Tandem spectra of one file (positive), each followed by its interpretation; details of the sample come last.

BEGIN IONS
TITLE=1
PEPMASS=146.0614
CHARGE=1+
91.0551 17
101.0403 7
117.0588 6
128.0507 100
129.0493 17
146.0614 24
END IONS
Ion formula C9H8NO+; adduct and structure open. Elutes at 168 s.
Peak assignments: 91.0551 C7H7+ (loss of C2HNO) | 101.0403 C8H5+ (loss of CH3NO) | 128.0507 C9H6N+ (loss of H2O) | 146.0614 precursor

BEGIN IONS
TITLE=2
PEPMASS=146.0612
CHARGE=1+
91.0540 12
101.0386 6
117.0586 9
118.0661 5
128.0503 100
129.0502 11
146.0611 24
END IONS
Ion formula C9H8NO+; adduct and structure open. Elutes at 169 s.
Peak assignments: 91.0540 C7H7+ (loss of C2HNO) | 101.0386 C8H5+ (loss of CH3NO) | 118.0661 C8H8N+ (loss of CO) | 128.0503 C9H6N+ (loss of H2O) | 146.0611 precursor

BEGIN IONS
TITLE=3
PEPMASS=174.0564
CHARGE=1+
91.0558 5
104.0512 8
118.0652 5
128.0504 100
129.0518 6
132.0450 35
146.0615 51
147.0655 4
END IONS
Ion formula C10H8NO2+; adduct and structure open. Elutes at 173 s.
Peak assignments: 91.0558 C7H7+ (loss of C3HNO2) | 104.0512 C7H6N+ (loss of C3H2O2) | 118.0652 C8H8N+ (loss of C2O2) | 128.0504 C9H6N+ (loss of CH2O2) | 132.0450 C8H6NO+ (loss of C2H2O) | 146.0615 C9H8NO+ (loss of CO)
Chance of each structure for C10H9NO3 [M+H-H2O]+: (2-oxo-2,3-dihydro-1H-indol-3-yl)acetic acid, O=C(O)CC1C(O)=Nc2ccccc21: 30% | not listed: 70%

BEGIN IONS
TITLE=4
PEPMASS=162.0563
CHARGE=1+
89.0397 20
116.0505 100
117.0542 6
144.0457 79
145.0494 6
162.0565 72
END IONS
C9H8NO2+; most likely C9H7NO2 as [M+H]+. No structure assigned. Elutes at 173 s.
Peak assignments: 89.0397 C7H5+ (loss of C2H3NO2) | 116.0505 C8H6N+ (loss of CH2O2) | 144.0457 C9H6NO+ (loss of H2O) | 162.0565 precursor

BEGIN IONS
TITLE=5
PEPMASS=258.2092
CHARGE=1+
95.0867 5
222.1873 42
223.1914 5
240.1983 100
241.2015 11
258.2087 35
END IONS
C14H28NO3+; most likely C14H27NO3 as [M+H]+. No structure assigned. Elutes at 188 s.
Peak assignments: 95.0867 C7H11+ | 222.1873 C14H24NO+ (loss of 2 H2O) | 240.1983 C14H26NO2+ (loss of H2O) | 258.2087 precursor
Chance of each structure for C14H27NO3 [M+H]+: CC1NC(CCCCCCCC(=O)O)CCC1O: 13% | not listed: 87%

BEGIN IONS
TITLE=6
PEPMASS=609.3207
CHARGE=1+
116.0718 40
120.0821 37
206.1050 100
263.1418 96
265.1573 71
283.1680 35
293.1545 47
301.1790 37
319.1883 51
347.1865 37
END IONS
C29H45N4O10+; most likely C29H44N4O10 as [M+H]+. No structure assigned. Elutes at 213 s.
Peak assignments: 116.0718 C5H10NO2+ | 120.0821 C8H10N+ | 293.1545 C20H21O2+ | 347.1865 C20H27O5+

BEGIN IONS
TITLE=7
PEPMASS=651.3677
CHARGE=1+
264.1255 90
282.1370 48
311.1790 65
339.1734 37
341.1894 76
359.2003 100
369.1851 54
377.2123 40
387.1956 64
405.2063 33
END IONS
C32H51N4O10+; most likely C32H50N4O10 as [M+H]+. No structure assigned. Elutes at 234 s.
Peak assignments: 405.2063 C21H29N2O6+
Chance of each structure for C32H50N4O10 [M+H]+: CC(C)CC(NC(=O)C(Cc1ccccc1)NCC(=O)C(O)C(O)C(O)CO)C(=O)NC(CC(C)C)C(=O)N1CCCC1C(=O)O (in silico): 18% | not listed: 82%

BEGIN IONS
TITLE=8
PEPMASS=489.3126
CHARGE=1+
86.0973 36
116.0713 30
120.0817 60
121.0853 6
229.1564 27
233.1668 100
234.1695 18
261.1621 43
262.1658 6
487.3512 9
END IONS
C26H41N4O5+; most likely C26H40N4O5 as [M+H]+. No structure assigned. Elutes at 239 s.
Peak assignments: 86.0973 C5H12N+ | 116.0713 C5H10NO2+ | 120.0817 C8H10N+ | 233.1668 C14H21N2O+

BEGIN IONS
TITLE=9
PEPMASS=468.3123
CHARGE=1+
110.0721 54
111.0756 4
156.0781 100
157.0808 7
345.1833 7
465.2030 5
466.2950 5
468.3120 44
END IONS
C24H42N3O6+; most likely C24H41N3O6 as [M+H]+. No structure assigned. Elutes at 243 s.
Peak assignments: 110.0721 C5H8N3+ | 156.0781 C6H10N3O2+ | 468.3120 precursor

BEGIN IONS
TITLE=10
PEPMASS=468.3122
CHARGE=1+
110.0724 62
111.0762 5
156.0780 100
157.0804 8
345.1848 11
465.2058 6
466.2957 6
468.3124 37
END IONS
C24H42N3O6+; most likely C24H41N3O6 as [M+H]+. No structure assigned. Elutes at 244 s.
Peak assignments: 110.0724 C5H8N3+ | 156.0780 C6H10N3O2+ | 468.3124 precursor

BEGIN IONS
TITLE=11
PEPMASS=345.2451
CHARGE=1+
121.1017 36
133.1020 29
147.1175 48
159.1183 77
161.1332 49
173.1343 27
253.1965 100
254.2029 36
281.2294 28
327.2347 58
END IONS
Ion formula C22H33O3+; adduct and structure open. Elutes at 270 s.
Peak assignments: 121.1017 C9H13+ | 133.1020 C10H13+ | 147.1175 C11H15+ | 159.1183 C12H15+ | 161.1332 C12H17+ | 173.1343 C13H17+ | 253.1965 C19H25+ (loss of C3H8O3) | 281.2294 C21H29+ (loss of CH2O2 + H2O) | 327.2347 C22H31O2+ (loss of H2O)
Chance of each structure: Dinorhyocholic acid, CC(C(=O)O)C1CCC2C3C(O)C(O)C4CC(O)CCC4(C)C3CCC12C as [M+H-2H2O]+: 17% | CC1C(=O)OC2CC3C4CCC5CC6OC6CC5(C)C4CCC3(C)C21 as [M+H]+: 9% | CC1C(=O)OC2CC3C4CCC5CC(O)C(O)CC5(C)C4CCC3(C)C21 as [M+H-H2O]+: 7% | CC(C(=O)O)C1CCC2C3CC(=O)C45CC4CCC5(C)C3CCC12C as [M+H]+: 4% | CC1C(=O)OC2CC3C4CCC5CC(=O)CCC5(C)C4CCC3(C)C21 as [M+H]+: 4% | not listed: 59%

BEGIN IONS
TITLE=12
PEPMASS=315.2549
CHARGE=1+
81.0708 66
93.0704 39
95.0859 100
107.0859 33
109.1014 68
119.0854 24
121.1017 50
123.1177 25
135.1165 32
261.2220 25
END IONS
Ion formula C18H35O4+; adduct and structure open. Another ion of the same compound would help confirm this. Elutes at 341 s.
Peak assignments: 81.0708 C6H9+ | 93.0704 C7H9+ | 95.0859 C7H11+ | 107.0859 C8H11+ | 109.1014 C8H13+ | 119.0854 C9H11+ | 121.1017 C9H13+ | 123.1177 C9H15+ | 135.1165 C10H15+ | 261.2220 C18H29O+ (loss of 3 H2O)

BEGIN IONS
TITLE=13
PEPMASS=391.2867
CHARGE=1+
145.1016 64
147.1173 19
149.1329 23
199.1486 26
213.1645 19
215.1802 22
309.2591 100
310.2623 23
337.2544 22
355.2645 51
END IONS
Ion formula C24H39O4+; adduct and structure open. Class: Steroids and steroid derivatives. May be an in-source fragment. Elutes at 345 s.
Peak assignments: 145.1016 C11H13+ | 147.1173 C11H15+ | 149.1329 C11H17+ | 199.1486 C15H19+ | 213.1645 C16H21+ | 215.1802 C16H23+ | 309.2591 C23H33+ (loss of CH6O4) | 337.2544 C24H33O+ (loss of 3 H2O) | 355.2645 C24H35O2+ (loss of 2 H2O)

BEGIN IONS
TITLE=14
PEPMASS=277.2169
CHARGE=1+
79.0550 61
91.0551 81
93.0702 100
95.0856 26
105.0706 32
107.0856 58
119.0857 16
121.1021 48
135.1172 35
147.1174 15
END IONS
Ion formula C18H29O2+; adduct and structure open. Class: Fatty Acyls. Elutes at 374 s.
Peak assignments: 79.0550 C6H7+ | 91.0551 C7H7+ | 93.0702 C7H9+ | 95.0856 C7H11+ | 105.0706 C8H9+ | 107.0856 C8H11+ | 119.0857 C9H11+ | 121.1021 C9H13+ | 135.1172 C10H15+ | 147.1174 C11H15+

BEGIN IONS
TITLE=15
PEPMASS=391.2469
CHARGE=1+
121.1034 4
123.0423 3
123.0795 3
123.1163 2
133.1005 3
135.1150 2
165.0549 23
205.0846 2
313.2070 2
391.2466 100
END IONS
Ion formula C23H35O5+; adduct and structure open. Elutes at 381 s.
Peak assignments: 123.0423 C7H7O2+ | 123.0795 C8H11O+ | 123.1163 C9H15+ | 133.1005 C10H13+ | 165.0549 C9H9O3+ | 205.0846 C12H13O3+ | 391.2466 precursor

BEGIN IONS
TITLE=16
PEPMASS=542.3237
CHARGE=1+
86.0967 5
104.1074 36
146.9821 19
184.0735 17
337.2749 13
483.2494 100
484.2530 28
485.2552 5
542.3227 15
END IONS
C26H50NNaO7P+; most likely C26H50NO7P as [M+Na]+. No structure assigned. Elutes at 384 s.
Peak assignments: 86.0967 C5H12N+ | 104.1074 C5H14NO+ | 146.9821 C2H5NaO4P+ | 483.2494 C23H41NaO7P+ (loss of C3H9N) | 542.3227 precursor

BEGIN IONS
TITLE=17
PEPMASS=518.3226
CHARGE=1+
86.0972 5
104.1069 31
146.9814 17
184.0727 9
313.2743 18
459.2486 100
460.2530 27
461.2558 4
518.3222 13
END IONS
[M+Na]+ of LPC 16:0, C24H50NO7P. Elutes at 397 s.
Peak assignments: 86.0972 C5H12N+ | 104.1069 C5H14NO+ | 146.9814 C2H5NaO4P+ | 313.2743 C19H37O3+ | 459.2486 C21H41NaO7P+ (loss of C3H9N) | 518.3222 precursor

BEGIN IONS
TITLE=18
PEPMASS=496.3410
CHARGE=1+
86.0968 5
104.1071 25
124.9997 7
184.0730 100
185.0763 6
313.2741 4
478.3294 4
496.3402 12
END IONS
Ion formula C24H51NO7P+; adduct and structure open. Elutes at 398 s.
Peak assignments: 86.0968 C5H12N+ | 104.1071 C5H14NO+ | 124.9997 C2H6O4P+ | 184.0730 C5H15NO4P+ | 313.2741 C19H37O3+ | 478.3294 C24H49NO6P+ (loss of H2O) | 496.3402 precursor

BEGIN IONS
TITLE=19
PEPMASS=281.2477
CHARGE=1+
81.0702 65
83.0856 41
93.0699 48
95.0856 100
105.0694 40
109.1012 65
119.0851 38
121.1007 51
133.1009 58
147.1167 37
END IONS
Ion formula C18H33O2+; adduct and structure open. Class: Fatty Acyls. Elutes at 403 s.
Peak assignments: 81.0702 C6H9+ | 83.0856 C6H11+ | 93.0699 C7H9+ | 95.0856 C7H11+ | 105.0694 C8H9+ | 109.1012 C8H13+ | 119.0851 C9H11+ | 121.1007 C9H13+ | 133.1009 C10H13+ | 147.1167 C11H15+

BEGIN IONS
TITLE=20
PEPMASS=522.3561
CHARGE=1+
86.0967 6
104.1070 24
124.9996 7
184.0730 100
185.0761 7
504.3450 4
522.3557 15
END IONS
Ion formula C26H53NO7P+; adduct and structure open. Elutes at 408 s.
Peak assignments: 86.0967 C5H12N+ | 104.1070 C5H14NO+ | 124.9996 C2H6O4P+ | 184.0730 C5H15NO4P+ | 504.3450 C26H51NO6P+ (loss of H2O) | 522.3557 precursor

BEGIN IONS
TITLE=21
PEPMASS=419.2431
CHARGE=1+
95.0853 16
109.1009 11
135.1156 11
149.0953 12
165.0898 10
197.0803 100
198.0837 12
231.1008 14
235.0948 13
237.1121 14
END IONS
Ion formula C24H35O6+; adduct and structure open. Elutes at 413 s.
Peak assignments: 95.0853 C7H11+ | 109.1009 C8H13+ | 135.1156 C10H15+ | 149.0953 C10H13O+ | 165.0898 C10H13O2+ | 197.0803 C10H13O4+ | 231.1008 C14H15O3+ | 235.0948 C13H15O4+ | 237.1121 C13H17O4+

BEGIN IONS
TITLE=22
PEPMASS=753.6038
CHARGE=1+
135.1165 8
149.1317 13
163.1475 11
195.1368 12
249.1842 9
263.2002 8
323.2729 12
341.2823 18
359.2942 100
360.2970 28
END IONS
Ion formula C48H81O6+; adduct and structure open. Class: Steroids and steroid derivatives. Elutes at 419 s.
Peak assignments: 135.1165 C10H15+ | 149.1317 C11H17+ | 163.1475 C12H19+ | 195.1368 C12H19O2+ | 249.1842 C16H25O2+ | 263.2002 C17H27O2+ | 323.2729 C24H35+ | 341.2823 C24H37O+ | 359.2942 C24H39O2+

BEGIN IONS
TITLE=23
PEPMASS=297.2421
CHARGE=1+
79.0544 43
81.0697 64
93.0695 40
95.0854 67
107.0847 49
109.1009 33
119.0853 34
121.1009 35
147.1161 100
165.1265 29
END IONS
Ion formula C18H33O3+; adduct and structure open. Elutes at 422 s.
Peak assignments: 79.0544 C6H7+ | 81.0697 C6H9+ | 93.0695 C7H9+ | 95.0854 C7H11+ | 107.0847 C8H11+ | 109.1009 C8H13+ | 119.0853 C9H11+ | 121.1009 C9H13+ | 147.1161 C11H15+ | 165.1265 C11H17O+

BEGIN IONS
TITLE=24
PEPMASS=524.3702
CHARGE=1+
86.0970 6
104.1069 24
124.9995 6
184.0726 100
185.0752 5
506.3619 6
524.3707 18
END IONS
Ion formula C26H55NO7P+; adduct and structure open. Elutes at 437 s.
Peak assignments: 86.0970 C5H12N+ | 104.1069 C5H14NO+ | 124.9995 C2H6O4P+ | 184.0726 C5H15NO4P+ | 506.3619 C26H53NO6P+ (loss of H2O) | 524.3707 precursor

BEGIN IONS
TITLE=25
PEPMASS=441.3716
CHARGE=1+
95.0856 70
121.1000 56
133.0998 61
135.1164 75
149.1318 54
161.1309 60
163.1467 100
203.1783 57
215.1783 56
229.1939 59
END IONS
Ion formula C30H49O2+; adduct and structure open. Class: Prenol lipids. Elutes at 444 s.
Peak assignments: 95.0856 C7H11+ | 121.1000 C9H13+ | 133.0998 C10H13+ | 135.1164 C10H15+ | 149.1318 C11H17+ | 161.1309 C12H17+ | 163.1467 C12H19+ | 203.1783 C15H23+ | 215.1783 C16H23+ | 229.1939 C17H25+

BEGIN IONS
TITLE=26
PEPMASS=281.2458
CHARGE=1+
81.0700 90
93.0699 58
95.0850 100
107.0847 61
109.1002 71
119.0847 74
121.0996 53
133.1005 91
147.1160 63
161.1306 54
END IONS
Ion formula C18H33O2+; adduct and structure open. Elutes at 480 s.
Peak assignments: 81.0700 C6H9+ | 93.0699 C7H9+ | 95.0850 C7H11+ | 107.0847 C8H11+ | 109.1002 C8H13+ | 119.0847 C9H11+ | 121.0996 C9H13+ | 133.1005 C10H13+ | 147.1160 C11H15+

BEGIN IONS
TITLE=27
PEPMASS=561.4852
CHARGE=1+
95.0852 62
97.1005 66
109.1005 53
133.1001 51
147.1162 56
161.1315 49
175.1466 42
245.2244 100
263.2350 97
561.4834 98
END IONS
Ion formula C36H65O4+; adduct and structure open. Class: Fatty Acyls. Elutes at 480 s.
Peak assignments: 95.0852 C7H11+ | 97.1005 C7H13+ | 109.1005 C8H13+ | 133.1001 C10H13+ | 147.1162 C11H15+ | 161.1315 C12H17+ | 175.1466 C13H19+ | 245.2244 C18H29+ | 263.2350 C18H31O+ | 561.4834 precursor

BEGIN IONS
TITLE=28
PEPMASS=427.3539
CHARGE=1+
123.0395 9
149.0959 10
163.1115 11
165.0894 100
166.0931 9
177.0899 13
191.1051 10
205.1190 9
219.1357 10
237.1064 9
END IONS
Ion formula C29H47O2+; adduct and structure open. Elutes at 493 s.
Peak assignments: 149.0959 C10H13O+ | 163.1115 C11H15O+ | 165.0894 C10H13O2+ | 177.0899 C11H13O2+ | 191.1051 C12H15O2+ | 219.1357 C14H19O2+
Chance of each structure for C29H46O2 [M+H]+: CC(C)=CCCC(C)=CCCC(C)CCCC1(C)CCc2c(C)c(O)c(C)c(C)c2O1: 48% | not listed: 52%

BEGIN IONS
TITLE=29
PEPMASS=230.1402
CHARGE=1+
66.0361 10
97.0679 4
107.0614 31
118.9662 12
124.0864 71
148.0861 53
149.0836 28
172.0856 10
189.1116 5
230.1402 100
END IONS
Ion formula C12H16N5+; adduct and structure open. Elutes at 733 s.
Peak assignments: 107.0614 C6H7N2+ | 124.0864 C6H10N3+ | 148.0861 C8H10N3+ (loss of C4H6N2) | 149.0836 C7H9N4+ (loss of C5H7N) | 172.0856 C10H10N3+ (loss of C2H6N2) | 189.1116 C10H13N4+ (loss of C2H3N) | 230.1402 precursor

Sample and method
Organism or sample type: Mus musculus
Acquired on: maXis
Preparation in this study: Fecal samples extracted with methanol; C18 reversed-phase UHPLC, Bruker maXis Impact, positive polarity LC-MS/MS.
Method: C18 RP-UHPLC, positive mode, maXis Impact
Material: feces
Extract: methanol
Dataset: SEED Mouse Fecal
Tags: mouse, fecal, SEED
Accession: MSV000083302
